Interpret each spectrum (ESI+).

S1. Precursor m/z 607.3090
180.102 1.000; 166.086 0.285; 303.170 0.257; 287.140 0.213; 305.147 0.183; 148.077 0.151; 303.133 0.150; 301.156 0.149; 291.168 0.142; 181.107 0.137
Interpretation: Likely formula C33H42N4O7 ([M+H]+, ion C33H43N4O7+). Observed at 4.8 min.
Annotated peaks: 180.102 C10H14NO2+; 166.086 C9H12NO2+

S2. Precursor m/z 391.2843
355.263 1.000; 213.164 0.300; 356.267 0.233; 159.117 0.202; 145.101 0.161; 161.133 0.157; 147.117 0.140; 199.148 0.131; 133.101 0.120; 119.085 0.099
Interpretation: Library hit: cholic acid; C24H40O5; [M+H-H2O]+; C(CC(C)C1CCC2C3C(O)CC4CC(O)CCC4(C)C3CC(O)C12C)C(=O)O. Could also be CC(CCC(=O)O)C1CCC2(O)C3C(O)CC4CC(O)CCC4(C)C3CCC12C. Observed at 5.2 min.
Annotated peaks: 355.263 C24H35O2+ loss of 2 H2O; 213.164 C16H21+; 199.148 C15H19+; 161.133 C12H17+; 159.117 C12H15+; 147.117 C11H15+; 145.101 C11H13+; 133.101 C10H13+; 119.085 C9H11+

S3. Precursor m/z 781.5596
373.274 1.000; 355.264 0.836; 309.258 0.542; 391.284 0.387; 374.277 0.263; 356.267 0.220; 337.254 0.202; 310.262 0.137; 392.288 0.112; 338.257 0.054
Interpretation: The ion is C48H77O8+. Observed at 5.6 min.
Annotated peaks: 391.284 C24H39O4+; 373.274 C24H37O3+; 355.264 C24H35O2+; 309.258 C23H33+

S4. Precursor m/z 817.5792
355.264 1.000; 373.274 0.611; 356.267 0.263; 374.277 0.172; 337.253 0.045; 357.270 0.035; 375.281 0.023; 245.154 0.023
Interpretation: The ion is C48H81O10+. Class: Steroids and steroid derivatives. Observed at 5.2 min.
Annotated peaks: 373.274 C24H37O3+; 355.264 C24H35O2+

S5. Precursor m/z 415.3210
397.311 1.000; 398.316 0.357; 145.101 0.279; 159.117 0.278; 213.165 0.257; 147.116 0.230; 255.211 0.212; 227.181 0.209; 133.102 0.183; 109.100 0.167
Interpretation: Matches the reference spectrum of trihydroxycholestanoic acid. Formula C27H46O5, ion [M+H-2H2O]+, structure CC(CCCC(C)C1CCC2C3C(O)CC4CC(O)CCC4(C)C3CC(O)C12C)C(=O)O. Observed at 6.1 min.
Annotated peaks: 397.311 C27H41O2+ loss of H2O; 255.211 C19H27+; 227.181 C17H23+; 213.165 C16H21+; 159.117 C12H15+; 147.116 C11H15+; 145.101 C11H13+; 133.102 C10H13+; 109.100 C8H13+

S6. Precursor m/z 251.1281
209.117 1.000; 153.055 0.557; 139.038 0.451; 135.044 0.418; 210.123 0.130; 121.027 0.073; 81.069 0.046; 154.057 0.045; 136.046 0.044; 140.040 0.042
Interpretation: The ion is C14H19O4+. Possibly formed in the source. Observed at 5.4 min.
Annotated peaks: 209.117 C12H17O3+ loss of C2H2O; 153.055 C8H9O3+ loss of C6H10O; 139.038 C7H7O3+; 135.044 C8H7O2+; 121.027 C7H5O2+; 81.069 C6H9+

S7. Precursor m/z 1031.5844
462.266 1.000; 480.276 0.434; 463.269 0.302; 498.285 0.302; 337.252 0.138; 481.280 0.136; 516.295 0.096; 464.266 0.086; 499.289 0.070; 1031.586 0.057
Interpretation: The ion is C52H91N2O14S2+. Class: Steroids and steroid derivatives. Observed at 4.5 min.

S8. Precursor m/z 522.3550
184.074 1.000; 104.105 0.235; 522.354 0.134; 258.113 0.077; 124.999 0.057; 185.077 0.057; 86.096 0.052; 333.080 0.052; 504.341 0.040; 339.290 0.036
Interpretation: lysophosphatidylcholine; LPC 18:1; C26H52NO7P; [M+H]+. The chain is known only by its carbons and double bonds. Observed at 6.6 min.
Annotated peaks: 522.354 precursor; 504.341 C26H51NO6P+ loss of H2O; 124.999 C2H6O4P+; 104.105 C5H14NO+; 86.096 C5H12N+

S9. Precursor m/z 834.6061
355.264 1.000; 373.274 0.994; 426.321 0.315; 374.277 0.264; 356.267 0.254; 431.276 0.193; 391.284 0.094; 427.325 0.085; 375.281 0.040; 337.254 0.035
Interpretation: The ion is C48H84NO10+. Observed at 5.2 min.
Annotated peaks: 426.321 C24H44NO5+; 391.284 C24H39O4+; 373.274 C24H37O3+; 355.264 C24H35O2+

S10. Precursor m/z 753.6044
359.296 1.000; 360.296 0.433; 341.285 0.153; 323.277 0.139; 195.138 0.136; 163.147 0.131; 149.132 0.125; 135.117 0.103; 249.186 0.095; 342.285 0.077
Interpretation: The ion is C48H81O6+. Observed at 6.9 min.
Annotated peaks: 359.296 C24H39O2+; 341.285 C24H37O+; 249.186 C16H25O2+; 195.138 C12H19O2+; 163.147 C12H19+; 149.132 C11H17+; 135.117 C10H15+

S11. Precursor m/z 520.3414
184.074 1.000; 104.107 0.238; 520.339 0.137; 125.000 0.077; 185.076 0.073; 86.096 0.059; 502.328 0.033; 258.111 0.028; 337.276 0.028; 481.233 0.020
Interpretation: [M+H]+ of LPC 18:2, C26H50NO7P (rule-based lipid annotation). Observed at 6.3 min.
Annotated peaks: 520.339 precursor; 125.000 C2H6O4P+; 104.107 C5H14NO+; 86.096 C5H12N+

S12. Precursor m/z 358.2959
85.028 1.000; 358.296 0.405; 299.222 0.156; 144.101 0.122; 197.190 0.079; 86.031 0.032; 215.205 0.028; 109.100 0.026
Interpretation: Fragments are those of a acylcarnitine. Mass fits CAR 13:0, C20H39NO4, as [M+H]+. Branching and the place of the chain on the backbone are not determined. Observed at 5.7 min.
Annotated peaks: 358.296 precursor; 299.222 C17H31O4+ loss of C3H9N; 197.190 C13H25O+; 144.101 C7H14NO2+; 85.028 C4H5O2+

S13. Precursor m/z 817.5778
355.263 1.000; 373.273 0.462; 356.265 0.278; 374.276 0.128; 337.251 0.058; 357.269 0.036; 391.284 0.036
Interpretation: Tentative composition C48H81O10+. Observed at 4.5 min.
Annotated peaks: 373.273 C24H37O3+; 355.263 C24H35O2+; 337.251 C24H33O+
Chance of each structure for C24H40O5 [2M+H]+: 0.30 cholic acid, CC(CCC(=O)O)C1CCC2C3C(O)CC4CC(O)CCC4(C)C3CC(O)C12C; 0.70 something else

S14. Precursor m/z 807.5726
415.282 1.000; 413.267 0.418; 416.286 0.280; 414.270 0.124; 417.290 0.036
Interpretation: The ion is C48H80NaO8+. Observed at 5.6 min.

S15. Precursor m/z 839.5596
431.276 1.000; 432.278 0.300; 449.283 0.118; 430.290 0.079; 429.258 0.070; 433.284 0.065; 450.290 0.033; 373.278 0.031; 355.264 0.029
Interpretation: The ion is C48H80NaO10+. Observed at 4.8 min.

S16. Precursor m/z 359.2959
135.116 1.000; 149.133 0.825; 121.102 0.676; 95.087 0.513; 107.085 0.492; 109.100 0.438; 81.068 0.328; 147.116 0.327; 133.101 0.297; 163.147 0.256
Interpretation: The ion is C24H39O2+. Observed at 6.9 min.
Annotated peaks: 163.147 C12H19+; 149.133 C11H17+; 147.116 C11H15+; 135.116 C10H15+; 133.101 C10H13+; 121.102 C9H13+; 109.100 C8H13+; 107.085 C8H11+; 95.087 C7H11+; 81.068 C6H9+

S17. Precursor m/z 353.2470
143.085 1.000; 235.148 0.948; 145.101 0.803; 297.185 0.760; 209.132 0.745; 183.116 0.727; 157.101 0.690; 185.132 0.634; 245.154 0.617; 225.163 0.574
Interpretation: The ion is C24H33O2+. Possibly formed in the source. Observed at 4.9 min.
Annotated peaks: 297.185 C20H25O2+ loss of C4H8; 245.154 C16H21O2+; 235.148 C18H19+; 225.163 C17H21+; 209.132 C16H17+; 185.132 C14H17+; 183.116 C14H15+; 157.101 C12H13+; 145.101 C11H13+; 143.085 C11H11+

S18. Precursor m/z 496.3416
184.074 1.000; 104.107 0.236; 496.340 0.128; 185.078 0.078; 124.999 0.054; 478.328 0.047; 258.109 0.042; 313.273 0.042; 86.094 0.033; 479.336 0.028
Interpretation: [M+H]+ of LPC 16:0, C24H50NO7P (rule-based lipid annotation). Observed at 6.5 min.
Annotated peaks: 496.340 precursor; 478.328 C24H49NO6P+ loss of H2O; 313.273 C19H37O3+; 124.999 C2H6O4P+; 104.107 C5H14NO+

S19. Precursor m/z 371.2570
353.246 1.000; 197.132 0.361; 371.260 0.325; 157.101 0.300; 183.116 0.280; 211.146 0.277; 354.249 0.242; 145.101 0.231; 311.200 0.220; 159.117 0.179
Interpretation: The ion is C24H35O3+. Possibly formed in the source. Observed at 4.4 min.
Annotated peaks: 371.260 precursor; 353.246 C24H33O2+ loss of H2O; 311.200 C21H27O2+ loss of C3H8O; 211.146 C16H19+; 197.132 C15H17+; 183.116 C14H15+; 159.117 C12H15+; 157.101 C12H13+; 145.101 C11H13+

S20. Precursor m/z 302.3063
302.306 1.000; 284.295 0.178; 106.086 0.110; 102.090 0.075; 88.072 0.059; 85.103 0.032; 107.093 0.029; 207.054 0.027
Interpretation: The ion is C18H40NO2+. Observed at 5.8 min.
Annotated peaks: 302.306 precursor; 284.295 C18H38NO+ loss of H2O

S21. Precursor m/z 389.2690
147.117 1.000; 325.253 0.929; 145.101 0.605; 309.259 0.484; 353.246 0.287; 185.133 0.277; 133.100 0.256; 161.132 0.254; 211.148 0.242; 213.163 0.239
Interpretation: The ion is C24H37O4+. Observed at 5.7 min.
Annotated peaks: 353.246 C24H33O2+ loss of 2 H2O; 325.253 C23H33O+ loss of CH2O2 + H2O; 309.259 C23H33+ loss of CH4O4; 213.163 C16H21+; 211.148 C16H19+; 185.133 C14H17+; 161.132 C12H17+; 147.117 C11H15+; 145.101 C11H13+; 133.100 C10H13+

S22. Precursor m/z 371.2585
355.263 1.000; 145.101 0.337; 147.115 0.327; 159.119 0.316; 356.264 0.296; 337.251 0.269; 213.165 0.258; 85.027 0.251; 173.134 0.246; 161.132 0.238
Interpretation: Level 3: related to the [M+H-2H2O]+ ion of 6a,12a-Dihydroxylithocholic acid, CC(CCC(=O)O)C1CCC2C3CC(O)C4CC(O)CCC4(C)C3CC(O)C12C, with -H2 (-2.0157 Da). Ion formula C24H35O3+. The link is tentative. Observed at 5.7 min.
Annotated peaks: 213.165 C16H21+; 173.134 C13H17+; 161.132 C12H17+; 147.115 C11H15+; 145.101 C11H13+

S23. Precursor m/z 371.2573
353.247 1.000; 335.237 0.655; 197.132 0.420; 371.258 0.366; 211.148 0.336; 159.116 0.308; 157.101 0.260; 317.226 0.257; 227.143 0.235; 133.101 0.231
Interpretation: The ion is C24H35O3+. Possibly formed in the source. Observed at 4.9 min.
Annotated peaks: 371.258 precursor; 353.247 C24H33O2+ loss of H2O; 335.237 C24H31O+ loss of 2 H2O; 317.226 C24H29+ loss of 3 H2O; 227.143 C16H19O+; 211.148 C16H19+; 197.132 C15H17+; 159.116 C12H15+; 157.101 C12H13+; 133.101 C10H13+

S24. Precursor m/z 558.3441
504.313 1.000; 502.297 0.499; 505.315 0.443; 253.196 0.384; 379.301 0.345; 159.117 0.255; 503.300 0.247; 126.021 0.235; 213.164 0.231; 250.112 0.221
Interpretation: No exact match. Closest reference: a known compound, CC(CCC(O)C(C)C(=O)NCCS(=O)(=O)O)C1CCC2C3C(O)CC4CC(O)CCC4(C)C3CC(O)C12C ([M+H]+ 574.3408), shifted by -15.9949 (-O). Likely C29H51NO7S, observed as [M+H]+. Most simply one oxygen fewer (a deoxy form), position undetermined. The formula is firmer than the structure. Observed at 5.1 min.
Annotated peaks: 504.313 C29H46NO4S+ loss of 3 H2O; 250.112 C10H20NO4S+; 159.117 C12H15+; 126.021 C2H8NO3S+

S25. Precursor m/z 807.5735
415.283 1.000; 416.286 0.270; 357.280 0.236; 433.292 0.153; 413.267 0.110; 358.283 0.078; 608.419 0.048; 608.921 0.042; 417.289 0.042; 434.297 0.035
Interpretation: The ion is C48H80NaO8+. Class: Steroids and steroid derivatives. Observed at 6.0 min.
Annotated peaks: 357.280 C24H37O2+

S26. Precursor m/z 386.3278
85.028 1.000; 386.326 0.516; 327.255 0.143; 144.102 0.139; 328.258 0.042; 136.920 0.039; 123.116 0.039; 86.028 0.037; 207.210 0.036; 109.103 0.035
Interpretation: [M+H]+ of CAR 15:0, C22H43NO4 (rule-based lipid annotation). Observed at 6.1 min.
Annotated peaks: 386.326 precursor; 327.255 C19H35O4+ loss of C3H9N; 144.102 C7H14NO2+; 85.028 C4H5O2+

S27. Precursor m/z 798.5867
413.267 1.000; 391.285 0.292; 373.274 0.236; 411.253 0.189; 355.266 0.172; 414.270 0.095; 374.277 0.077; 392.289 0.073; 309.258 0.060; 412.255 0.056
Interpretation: The ion is C48H80NO8+. Another ion of the same compound would help confirm this. Observed at 5.7 min.
Annotated peaks: 413.267 C26H37O4+; 411.253 C26H35O4+; 391.285 C24H39O4+; 373.274 C24H37O3+; 355.266 C24H35O2+; 309.258 C23H33+

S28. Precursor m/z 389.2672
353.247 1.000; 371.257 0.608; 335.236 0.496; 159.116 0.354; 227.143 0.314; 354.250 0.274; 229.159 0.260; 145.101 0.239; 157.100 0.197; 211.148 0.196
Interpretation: The ion is C24H37O4+. Class: Steroids and steroid derivatives. Observed at 4.6 min.
Annotated peaks: 371.257 C24H35O3+ loss of H2O; 353.247 C24H33O2+ loss of 2 H2O; 335.236 C24H31O+ loss of 3 H2O; 229.159 C16H21O+; 227.143 C16H19O+; 211.148 C16H19+; 159.116 C12H15+; 157.100 C12H13+; 145.101 C11H13+

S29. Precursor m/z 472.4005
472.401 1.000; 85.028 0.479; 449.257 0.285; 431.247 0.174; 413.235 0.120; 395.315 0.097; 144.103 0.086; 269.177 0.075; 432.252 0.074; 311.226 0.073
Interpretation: Fragments are those of a acylcarnitine. Mass fits CAR 20:0;O, C27H53NO5, as [M+H]+. Observed at 5.9 min.
Annotated peaks: 472.401 precursor; 395.315 C24H43O4+ loss of C3H11NO; 144.103 C7H14NO2+; 85.028 C4H5O2+

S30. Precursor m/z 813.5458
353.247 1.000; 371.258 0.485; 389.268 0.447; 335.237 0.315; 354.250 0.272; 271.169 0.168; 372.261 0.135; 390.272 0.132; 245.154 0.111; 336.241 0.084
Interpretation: The ion is C48H77O10+. Observed at 4.8 min.
Annotated peaks: 389.268 C24H37O4+; 371.258 C24H35O3+; 353.247 C24H33O2+; 335.237 C24H31O+; 271.169 C18H23O2+; 245.154 C16H21O2+

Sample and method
Organism or sample type: Acinonyx jubatus
Instrument: maXis
Preparation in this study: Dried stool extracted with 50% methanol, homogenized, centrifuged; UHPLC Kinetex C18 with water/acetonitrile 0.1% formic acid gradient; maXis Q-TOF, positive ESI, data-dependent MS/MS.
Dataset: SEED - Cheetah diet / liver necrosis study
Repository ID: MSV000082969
